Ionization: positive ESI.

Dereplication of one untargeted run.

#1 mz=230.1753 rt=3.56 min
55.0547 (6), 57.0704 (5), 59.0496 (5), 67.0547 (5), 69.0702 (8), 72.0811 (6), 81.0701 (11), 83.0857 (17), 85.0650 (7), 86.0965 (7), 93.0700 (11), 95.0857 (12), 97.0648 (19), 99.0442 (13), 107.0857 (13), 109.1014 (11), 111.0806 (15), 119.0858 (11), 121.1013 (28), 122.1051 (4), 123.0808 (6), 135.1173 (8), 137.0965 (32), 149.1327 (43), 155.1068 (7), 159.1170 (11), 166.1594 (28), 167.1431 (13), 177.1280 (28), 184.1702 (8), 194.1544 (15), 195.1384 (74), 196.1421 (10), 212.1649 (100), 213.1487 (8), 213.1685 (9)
Composition C12H24NO3+; not identified further. Estimated probability 1.00.
Peak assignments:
55.0547 C4H7+
57.0704 C4H9+
59.0496 C3H7O+
67.0547 C5H7+
69.0702 C5H9+
72.0811 C4H10N+
81.0701 C6H9+
83.0857 C6H11+
85.0650 C5H9O+
86.0965 C5H12N+
93.0700 C7H9+
95.0857 C7H11+
97.0648 C6H9O+
99.0442 C5H7O2+
107.0857 C8H11+
109.1014 C8H13+
111.0806 C7H11O+
119.0858 C9H11+
121.1013 C9H13+
123.0808 C8H11O+
135.1173 C10H15+ (C2H9NO3 lost)
137.0965 C9H13O+ (C3H11NO2 lost)
149.1327 C11H17+ (CH7NO3 lost)
155.1068 C9H15O2+ (C3H9NO lost)
159.1170 C12H15+ (H9NO3 lost)
166.1594 C11H20N+ (CH2O2 + H2O lost)
167.1431 C11H19O+ (CH5NO2 lost)
177.1280 C12H17O+ (2 H2O + NH3 lost)
184.1702 C11H22NO+ (CH2O2 lost)
194.1544 C12H20NO+ (2 H2O lost)
195.1384 C12H19O2+ (H2O + NH3 lost)
212.1649 C12H22NO2+ (H2O lost)
213.1487 C12H21O3+ (NH3 lost)

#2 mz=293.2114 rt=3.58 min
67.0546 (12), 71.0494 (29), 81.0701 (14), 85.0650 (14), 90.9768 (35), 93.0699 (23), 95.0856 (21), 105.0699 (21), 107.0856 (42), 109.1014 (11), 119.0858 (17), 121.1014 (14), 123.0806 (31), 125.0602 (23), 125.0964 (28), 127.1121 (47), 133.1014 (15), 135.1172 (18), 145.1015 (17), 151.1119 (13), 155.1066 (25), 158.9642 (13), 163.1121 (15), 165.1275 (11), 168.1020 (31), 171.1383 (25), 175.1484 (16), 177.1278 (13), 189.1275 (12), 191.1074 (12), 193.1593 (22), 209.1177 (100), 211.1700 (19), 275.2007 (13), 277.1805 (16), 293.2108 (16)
Composition C18H29O3+; not identified further. Estimated probability 0.99.
Peak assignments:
67.0546 C5H7+
71.0494 C4H7O+
81.0701 C6H9+
85.0650 C5H9O+
93.0699 C7H9+
95.0856 C7H11+
105.0699 C8H9+
107.0856 C8H11+
109.1014 C8H13+
119.0858 C9H11+
121.1014 C9H13+
123.0806 C8H11O+
125.0602 C7H9O2+
125.0964 C8H13O+
127.1121 C8H15O+
133.1014 C10H13+
135.1172 C10H15+
145.1015 C11H13+
151.1119 C10H15O+
155.1066 C9H15O2+
163.1121 C11H15O+
165.1275 C11H17O+
171.1383 C10H19O2+
175.1484 C13H19+
177.1278 C12H17O+
189.1275 C13H17O+
191.1074 C12H15O2+
193.1593 C13H21O+
209.1177 C12H17O3+ (C6H12 lost)
211.1700 C13H23O2+ (C5H6O lost)
275.2007 C18H27O2+ (H2O lost)
277.1805 C17H25O3+ (CH4 lost)
293.2108 C18H29O3+ (precursor)

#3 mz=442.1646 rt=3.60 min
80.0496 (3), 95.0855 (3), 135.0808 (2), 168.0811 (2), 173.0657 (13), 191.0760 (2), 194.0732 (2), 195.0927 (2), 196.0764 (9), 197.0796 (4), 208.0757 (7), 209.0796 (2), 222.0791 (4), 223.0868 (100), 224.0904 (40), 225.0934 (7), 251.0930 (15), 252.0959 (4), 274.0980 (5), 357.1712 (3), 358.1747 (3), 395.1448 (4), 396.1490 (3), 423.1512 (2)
Not annotated.

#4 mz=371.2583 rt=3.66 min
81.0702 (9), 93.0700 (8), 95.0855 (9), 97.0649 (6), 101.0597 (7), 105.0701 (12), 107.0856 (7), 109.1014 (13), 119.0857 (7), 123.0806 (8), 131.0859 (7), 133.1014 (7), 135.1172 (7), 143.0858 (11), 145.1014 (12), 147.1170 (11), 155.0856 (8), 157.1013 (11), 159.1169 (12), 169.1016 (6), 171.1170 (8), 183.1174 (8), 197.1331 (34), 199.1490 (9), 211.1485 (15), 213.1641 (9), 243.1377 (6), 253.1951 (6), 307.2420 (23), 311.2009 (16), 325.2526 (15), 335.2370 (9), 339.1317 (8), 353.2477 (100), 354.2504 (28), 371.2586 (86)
Composition C24H35O3+; not identified further. Class: Steroids and steroid derivatives. May be an in-source fragment. Estimated probability 1.00.
Peak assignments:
81.0702 C6H9+
93.0700 C7H9+
95.0855 C7H11+
97.0649 C6H9O+
101.0597 C5H9O2+
105.0701 C8H9+
107.0856 C8H11+
109.1014 C8H13+
119.0857 C9H11+
123.0806 C8H11O+
131.0859 C10H11+
133.1014 C10H13+
135.1172 C10H15+
143.0858 C11H11+
145.1014 C11H13+
147.1170 C11H15+
155.0856 C12H11+
157.1013 C12H13+
159.1169 C12H15+
169.1016 C13H13+
171.1170 C13H15+
183.1174 C14H15+
197.1331 C15H17+
199.1490 C15H19+
211.1485 C16H19+
213.1641 C16H21+
243.1377 C16H19O2+
253.1951 C19H25+
307.2420 C23H31+ (CH2O2 + H2O lost)
311.2009 C21H27O2+ (C3H8O lost)
325.2526 C23H33O+ (CH2O2 lost)
335.2370 C24H31O+ (2 H2O lost)
353.2477 C24H33O2+ (H2O lost)
371.2586 C24H35O3+ (precursor)

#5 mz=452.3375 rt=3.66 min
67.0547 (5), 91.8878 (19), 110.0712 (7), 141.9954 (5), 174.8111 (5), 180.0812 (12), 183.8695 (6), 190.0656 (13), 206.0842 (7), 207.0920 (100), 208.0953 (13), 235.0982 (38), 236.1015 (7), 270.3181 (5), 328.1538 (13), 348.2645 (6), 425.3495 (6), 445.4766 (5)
No confident match or formula.

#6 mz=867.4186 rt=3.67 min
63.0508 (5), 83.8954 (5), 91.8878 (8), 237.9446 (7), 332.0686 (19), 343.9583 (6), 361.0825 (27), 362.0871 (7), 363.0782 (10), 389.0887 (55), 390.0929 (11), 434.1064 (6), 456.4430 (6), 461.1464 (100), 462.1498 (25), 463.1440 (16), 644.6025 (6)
No annotation.

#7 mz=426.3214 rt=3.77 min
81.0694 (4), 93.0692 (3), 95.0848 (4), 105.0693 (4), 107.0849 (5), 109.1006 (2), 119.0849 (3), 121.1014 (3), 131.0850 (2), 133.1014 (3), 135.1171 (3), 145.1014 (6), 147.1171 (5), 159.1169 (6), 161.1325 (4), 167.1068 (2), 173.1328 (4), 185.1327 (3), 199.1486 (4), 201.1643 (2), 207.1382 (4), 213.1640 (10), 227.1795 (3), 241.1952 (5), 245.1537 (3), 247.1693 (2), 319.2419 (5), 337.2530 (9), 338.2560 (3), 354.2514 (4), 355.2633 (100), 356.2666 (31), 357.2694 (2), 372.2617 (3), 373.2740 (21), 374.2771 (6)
[M+NH4]+, C24H40O5, CC(CCC(=O)O)C1CCC2C3C(O)CC4CC(O)CCC4(C)C3CC(O)C12C, cholic acid [level 2].
Peak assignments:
81.0694 C6H9+
93.0692 C7H9+
95.0848 C7H11+
105.0693 C8H9+
107.0849 C8H11+
119.0849 C9H11+
121.1014 C9H13+
131.0850 C10H11+
133.1014 C10H13+
135.1171 C10H15+
145.1014 C11H13+
147.1171 C11H15+
159.1169 C12H15+
161.1325 C12H17+
173.1328 C13H17+
185.1327 C14H17+
199.1486 C15H19+
213.1640 C16H21+
227.1795 C17H23+
337.2530 C24H33O+ (H11NO4 lost)
355.2633 C24H35O2+ (H9NO3 lost)
373.2740 C24H37O3+ (2 H2O + NH3 lost)

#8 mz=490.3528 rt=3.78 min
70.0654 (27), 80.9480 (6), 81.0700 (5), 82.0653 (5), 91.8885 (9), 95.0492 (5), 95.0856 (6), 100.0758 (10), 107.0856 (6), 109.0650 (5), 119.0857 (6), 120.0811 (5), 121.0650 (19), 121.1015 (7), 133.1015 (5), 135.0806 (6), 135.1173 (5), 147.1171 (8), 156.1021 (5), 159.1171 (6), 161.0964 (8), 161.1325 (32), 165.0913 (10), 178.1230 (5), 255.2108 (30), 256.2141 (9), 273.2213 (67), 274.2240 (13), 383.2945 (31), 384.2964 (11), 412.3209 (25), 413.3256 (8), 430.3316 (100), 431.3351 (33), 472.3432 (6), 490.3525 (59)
C29H48NO5+; most likely C29H47NO5 as [M+H]+. No structure assigned. Class: Steroids and steroid derivatives. Estimated probability 0.96.
Peak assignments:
70.0654 C4H8N+
81.0700 C6H9+
82.0653 C5H8N+
95.0492 C6H7O+
95.0856 C7H11+
100.0758 C5H10NO+
107.0856 C8H11+
109.0650 C7H9O+
119.0857 C9H11+
120.0811 C8H10N+
121.0650 C8H9O+
121.1015 C9H13+
133.1015 C10H13+
135.0806 C9H11O+
135.1173 C10H15+
147.1171 C11H15+
156.1021 C8H14NO2+
159.1171 C12H15+
161.0964 C11H13O+
161.1325 C12H17+
165.0913 C10H13O2+
178.1230 C11H16NO+
255.2108 C19H27+
273.2213 C19H29O+
383.2945 C26H39O2+
412.3209 C27H42NO2+ (C2H6O3 lost)
430.3316 C27H44NO3+ (C2H4O2 lost)
472.3432 C29H46NO4+ (H2O lost)
490.3525 C29H48NO5+ (precursor)
Possible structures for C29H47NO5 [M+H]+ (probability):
CC(=O)OC1CC(CO)CNC12OC1CC3C4CCC5CC(O)CCC5(C)C4CCC3(C)C1C2C (in silico): 0.10
none of these: 0.90

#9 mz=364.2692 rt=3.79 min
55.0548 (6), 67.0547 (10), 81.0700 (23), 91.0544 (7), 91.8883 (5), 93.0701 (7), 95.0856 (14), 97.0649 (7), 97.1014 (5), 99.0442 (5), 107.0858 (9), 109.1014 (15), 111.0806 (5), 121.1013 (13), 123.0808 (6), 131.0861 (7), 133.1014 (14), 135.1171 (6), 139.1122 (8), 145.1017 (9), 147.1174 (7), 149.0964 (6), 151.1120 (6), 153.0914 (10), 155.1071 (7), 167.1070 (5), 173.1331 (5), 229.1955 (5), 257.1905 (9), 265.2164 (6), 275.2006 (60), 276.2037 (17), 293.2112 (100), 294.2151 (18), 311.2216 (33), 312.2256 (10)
C18H38NO6+; most likely C18H34O6 as [M+NH4]+. No structure assigned. Estimated probability 0.97.
Peak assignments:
55.0548 C4H7+
67.0547 C5H7+
81.0700 C6H9+
91.0544 C7H7+
93.0701 C7H9+
95.0856 C7H11+
97.0649 C6H9O+
97.1014 C7H13+
99.0442 C5H7O2+
107.0858 C8H11+
109.1014 C8H13+
111.0806 C7H11O+
121.1013 C9H13+
123.0808 C8H11O+
131.0861 C10H11+
133.1014 C10H13+
135.1171 C10H15+
139.1122 C9H15O+
145.1017 C11H13+
147.1174 C11H15+
149.0964 C10H13O+
151.1120 C10H15O+
153.0914 C9H13O2+
155.1071 C9H15O2+
167.1070 C10H15O2+
173.1331 C13H17+
229.1955 C17H25+
265.2164 C17H29O2+ (CH9NO4 lost)
275.2006 C18H27O2+ (H11NO4 lost)
293.2112 C18H29O3+ (H9NO3 lost)
311.2216 C18H31O4+ (2 H2O + NH3 lost)
Possible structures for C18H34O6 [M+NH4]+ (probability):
Phloionic acid, O=C(O)CCCCCCCC(O)C(O)CCCCCCCC(=O)O: 0.30
none of these: 0.70

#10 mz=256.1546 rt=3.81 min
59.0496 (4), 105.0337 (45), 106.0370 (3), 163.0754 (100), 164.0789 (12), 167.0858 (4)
Composition C13H22NO4+; not identified further. Class: Benzene and substituted derivatives. Estimated probability 1.00.
Peak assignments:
105.0337 C7H5O+
163.0754 C10H11O2+ (C3H11NO2 lost)

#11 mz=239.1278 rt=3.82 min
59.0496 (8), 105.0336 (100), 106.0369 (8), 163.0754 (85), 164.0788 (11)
C13H19O4+; most likely C13H18O4 as [M+H]+. No structure assigned. Estimated probability 0.96.
Peak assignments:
59.0496 C3H7O+
105.0336 C7H5O+
163.0754 C10H11O2+ (C3H8O2 lost)

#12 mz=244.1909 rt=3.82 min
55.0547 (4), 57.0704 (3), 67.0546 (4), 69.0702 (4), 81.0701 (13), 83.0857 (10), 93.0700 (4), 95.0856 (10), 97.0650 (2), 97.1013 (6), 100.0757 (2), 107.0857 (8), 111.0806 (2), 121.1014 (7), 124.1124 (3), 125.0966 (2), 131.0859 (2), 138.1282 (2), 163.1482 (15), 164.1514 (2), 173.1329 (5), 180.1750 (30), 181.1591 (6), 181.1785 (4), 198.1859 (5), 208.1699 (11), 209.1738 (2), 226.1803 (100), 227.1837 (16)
C13H26NO3+; most likely C13H25NO3 as [M+H]+. No structure assigned. Estimated probability 0.98.
Peak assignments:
81.0701 C6H9+
83.0857 C6H11+
93.0700 C7H9+
95.0856 C7H11+
97.1013 C7H13+
107.0857 C8H11+
121.1014 C9H13+
163.1482 C12H19+ (CH7NO3 lost)
173.1329 C13H17+ (H9NO3 lost)
180.1750 C12H22N+ (CH2O2 + H2O lost)
181.1591 C12H21O+ (CH5NO2 lost)
198.1859 C12H24NO+ (CH2O2 lost)
208.1699 C13H22NO+ (2 H2O lost)
226.1803 C13H24NO2+ (H2O lost)
Possible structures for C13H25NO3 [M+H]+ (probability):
13-amino-13-oxotridecanoic acid, NC(=O)CCCCCCCCCCCC(=O)O (in silico): 0.21
none of these: 0.79

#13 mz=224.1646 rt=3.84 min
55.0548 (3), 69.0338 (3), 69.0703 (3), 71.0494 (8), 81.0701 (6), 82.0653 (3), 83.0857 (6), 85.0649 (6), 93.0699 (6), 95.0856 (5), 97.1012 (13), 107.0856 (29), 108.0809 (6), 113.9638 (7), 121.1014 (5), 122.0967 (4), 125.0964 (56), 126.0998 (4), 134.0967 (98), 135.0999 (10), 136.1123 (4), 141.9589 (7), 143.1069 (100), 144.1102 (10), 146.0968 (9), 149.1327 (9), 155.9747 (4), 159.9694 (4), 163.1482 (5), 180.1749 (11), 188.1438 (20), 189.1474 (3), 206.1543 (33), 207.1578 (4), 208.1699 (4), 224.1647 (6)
Composition C13H22NO2+; not identified further. Estimated probability 1.00.
Peak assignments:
71.0494 C4H7O+
81.0701 C6H9+
83.0857 C6H11+
85.0649 C5H9O+
93.0699 C7H9+
95.0856 C7H11+
97.1012 C7H13+
107.0856 C8H11+
108.0809 C7H10N+
121.1014 C9H13+
122.0967 C8H12N+
125.0964 C8H13O+ (C5H9NO lost)
134.0967 C9H12N+ (C4H10O2 lost)
143.1069 C8H15O2+ (C5H7N lost)
146.0968 C10H12N+ (C3H10O2 lost)
149.1327 C11H17+ (C2H5NO2 lost)
163.1482 C12H19+ (CH3NO2 lost)
180.1749 C12H22N+ (CO2 lost)
188.1438 C13H18N+ (2 H2O lost)
206.1543 C13H20NO+ (H2O lost)
224.1647 C13H22NO2+ (precursor)

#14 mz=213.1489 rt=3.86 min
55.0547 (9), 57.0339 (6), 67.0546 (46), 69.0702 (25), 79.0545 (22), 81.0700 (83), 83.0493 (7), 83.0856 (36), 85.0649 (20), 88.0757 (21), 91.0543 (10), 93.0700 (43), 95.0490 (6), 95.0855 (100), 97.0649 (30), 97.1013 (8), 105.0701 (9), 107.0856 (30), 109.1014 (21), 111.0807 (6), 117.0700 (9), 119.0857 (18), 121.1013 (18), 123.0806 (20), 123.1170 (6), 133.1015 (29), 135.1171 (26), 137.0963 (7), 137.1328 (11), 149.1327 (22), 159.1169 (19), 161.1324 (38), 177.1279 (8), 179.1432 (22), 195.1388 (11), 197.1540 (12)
Composition C12H21O3+; not identified further. Estimated probability 1.00.
Peak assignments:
55.0547 C4H7+
57.0339 C3H5O+
67.0546 C5H7+
69.0702 C5H9+
79.0545 C6H7+
81.0700 C6H9+
83.0493 C5H7O+
83.0856 C6H11+
85.0649 C5H9O+
91.0543 C7H7+
93.0700 C7H9+
95.0490 C6H7O+
95.0855 C7H11+
97.0649 C6H9O+
97.1013 C7H13+
105.0701 C8H9+
107.0856 C8H11+
109.1014 C8H13+
111.0807 C7H11O+
117.0700 C9H9+ (C3H12O3 lost)
119.0857 C9H11+ (C3H10O3 lost)
121.1013 C9H13+ (C3H8O3 lost)
123.0806 C8H11O+ (C4H10O2 lost)
123.1170 C9H15+ (C3H6O3 lost)
133.1015 C10H13+ (C2H8O3 lost)
135.1171 C10H15+ (C2H6O3 lost)
137.0963 C9H13O+ (C3H8O2 lost)
137.1328 C10H17+ (C2H4O3 lost)
149.1327 C11H17+ (CH2O2 + H2O lost)
159.1169 C12H15+ (3 H2O lost)
177.1279 C12H17O+ (2 H2O lost)
195.1388 C12H19O2+ (H2O lost)

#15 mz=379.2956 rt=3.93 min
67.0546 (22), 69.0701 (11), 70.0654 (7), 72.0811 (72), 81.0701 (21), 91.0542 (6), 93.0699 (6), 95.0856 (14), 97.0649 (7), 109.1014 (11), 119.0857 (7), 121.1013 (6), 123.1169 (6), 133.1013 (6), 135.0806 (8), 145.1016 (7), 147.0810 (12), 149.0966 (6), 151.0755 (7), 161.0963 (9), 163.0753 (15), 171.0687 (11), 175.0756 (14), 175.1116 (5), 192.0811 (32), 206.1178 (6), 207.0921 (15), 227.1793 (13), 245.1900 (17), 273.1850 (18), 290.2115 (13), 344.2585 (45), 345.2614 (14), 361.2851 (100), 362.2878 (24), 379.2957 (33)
C22H39N2O3+; most likely C22H38N2O3 as [M+H]+. No structure assigned. Estimated probability 0.87.
Peak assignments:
67.0546 C5H7+
69.0701 C5H9+
70.0654 C4H8N+
72.0811 C4H10N+
81.0701 C6H9+
91.0542 C7H7+
93.0699 C7H9+
95.0856 C7H11+
97.0649 C6H9O+
109.1014 C8H13+
119.0857 C9H11+
121.1013 C9H13+
123.1169 C9H15+
133.1013 C10H13+
135.0806 C9H11O+
145.1016 C11H13+
147.0810 C10H11O+
149.0966 C10H13O+
151.0755 C9H11O2+
161.0963 C11H13O+
163.0753 C10H11O2+
171.0687 C11H9NO+•
175.0756 C11H11O2+
175.1116 C12H15O+
206.1178 C12H16NO2+
245.1900 C17H25O+
290.2115 C18H28NO2+ (C4H11NO lost)
344.2585 C22H34NO2+ (H2O + NH3 lost)
361.2851 C22H37N2O2+ (H2O lost)
379.2957 C22H39N2O3+ (precursor)

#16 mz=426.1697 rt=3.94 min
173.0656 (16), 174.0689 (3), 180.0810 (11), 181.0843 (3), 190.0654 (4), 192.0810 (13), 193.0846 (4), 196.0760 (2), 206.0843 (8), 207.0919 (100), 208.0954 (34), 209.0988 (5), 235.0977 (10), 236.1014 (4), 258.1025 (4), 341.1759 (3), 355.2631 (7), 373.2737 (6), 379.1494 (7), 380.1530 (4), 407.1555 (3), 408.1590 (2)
No confident match or formula.

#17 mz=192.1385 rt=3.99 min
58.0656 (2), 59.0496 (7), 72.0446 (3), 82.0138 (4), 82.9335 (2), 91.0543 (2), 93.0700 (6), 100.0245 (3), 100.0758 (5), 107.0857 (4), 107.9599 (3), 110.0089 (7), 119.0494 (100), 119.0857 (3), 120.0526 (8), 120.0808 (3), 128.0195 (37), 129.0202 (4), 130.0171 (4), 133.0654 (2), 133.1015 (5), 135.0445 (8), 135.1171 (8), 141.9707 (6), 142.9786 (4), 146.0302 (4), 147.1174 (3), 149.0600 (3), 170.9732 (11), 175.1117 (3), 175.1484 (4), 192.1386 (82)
Composition C12H18NO+; not identified further. Class: Benzene and substituted derivatives. Estimated probability 1.00.
Peak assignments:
59.0496 C3H7O+
93.0700 C7H9+ (C5H9NO lost)
100.0758 C5H10NO+ (C7H8 lost)
107.0857 C8H11+ (C4H7NO lost)
119.0494 C8H7O+ (C4H11N lost)
133.1015 C10H13+ (C2H5NO lost)
135.1171 C10H15+ (C2H3NO lost)
192.1386 C12H18NO+ (precursor)

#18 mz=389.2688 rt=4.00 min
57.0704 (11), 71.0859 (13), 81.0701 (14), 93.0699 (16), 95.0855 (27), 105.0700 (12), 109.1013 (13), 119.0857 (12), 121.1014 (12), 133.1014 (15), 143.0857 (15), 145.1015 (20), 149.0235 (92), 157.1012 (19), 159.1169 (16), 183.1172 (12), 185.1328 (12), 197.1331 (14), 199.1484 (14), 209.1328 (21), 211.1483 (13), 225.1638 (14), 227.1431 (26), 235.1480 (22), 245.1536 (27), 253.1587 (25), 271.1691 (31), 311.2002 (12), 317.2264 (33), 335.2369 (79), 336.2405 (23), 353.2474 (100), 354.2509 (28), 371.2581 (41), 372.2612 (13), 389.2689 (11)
Composition C24H37O4+; not identified further. Estimated probability 1.00.
Peak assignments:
57.0704 C4H9+
71.0859 C5H11+
81.0701 C6H9+
93.0699 C7H9+
95.0855 C7H11+
105.0700 C8H9+
109.1013 C8H13+
119.0857 C9H11+
121.1014 C9H13+
133.1014 C10H13+
143.0857 C11H11+
145.1015 C11H13+
149.0235 C8H5O3+
157.1012 C12H13+
159.1169 C12H15+
183.1172 C14H15+
185.1328 C14H17+
197.1331 C15H17+
199.1484 C15H19+
209.1328 C16H17+
211.1483 C16H19+
225.1638 C17H21+
227.1431 C16H19O+
245.1536 C16H21O2+
271.1691 C18H23O2+
311.2002 C21H27O2+ (C3H10O2 lost)
317.2264 C24H29+ (H8O4 lost)
335.2369 C24H31O+ (3 H2O lost)
353.2474 C24H33O2+ (2 H2O lost)
371.2581 C24H35O3+ (H2O lost)
389.2689 C24H37O4+ (precursor)
